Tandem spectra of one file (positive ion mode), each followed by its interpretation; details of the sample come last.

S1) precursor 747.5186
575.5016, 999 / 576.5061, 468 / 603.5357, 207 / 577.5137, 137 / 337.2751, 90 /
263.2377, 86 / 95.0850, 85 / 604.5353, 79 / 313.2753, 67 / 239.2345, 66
Likely formula C40H75O10P ([M+H]+, ion C40H76O10P+). Class: Glycerophospholipids. Estimated probability 0.97. Elutes at 7.9 min.
Peak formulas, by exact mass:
95.0850: C7H11+
263.2377: C18H31O+
313.2753: C19H37O3+
337.2751: C21H37O3+
575.5016: C37H67O4+ loss of C3H9O6P
603.5357: C39H71O4+ loss of CH5O6P

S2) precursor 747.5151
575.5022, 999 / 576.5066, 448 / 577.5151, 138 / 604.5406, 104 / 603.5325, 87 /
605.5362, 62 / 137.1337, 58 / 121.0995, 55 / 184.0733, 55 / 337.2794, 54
Likely formula C40H75O10P ([M+H]+, ion C40H76O10P+). Class: Glycerophospholipids. Estimated probability 0.96. Elutes at 7.4 min.
Peak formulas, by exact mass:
575.5022: C37H67O4+ loss of C3H9O6P
603.5325: C39H71O4+ loss of CH5O6P
604.5406: C39H72O4+•
605.5362: C35H73O7+ loss of C5H3O3P

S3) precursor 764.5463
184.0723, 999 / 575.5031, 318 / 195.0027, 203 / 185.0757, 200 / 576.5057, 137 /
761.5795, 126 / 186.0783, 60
[M+NH4]+ of PG 34:2, C40H75O10P (rule-based lipid annotation). Elutes at 8.2 min.
Peak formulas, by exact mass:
575.5031: C37H67O4+ loss of C3H12NO6P

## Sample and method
Mass spectrometer: maXis
Method: no injection blank
Run type: blank
Project: GFOP - Food - Plate15 grain
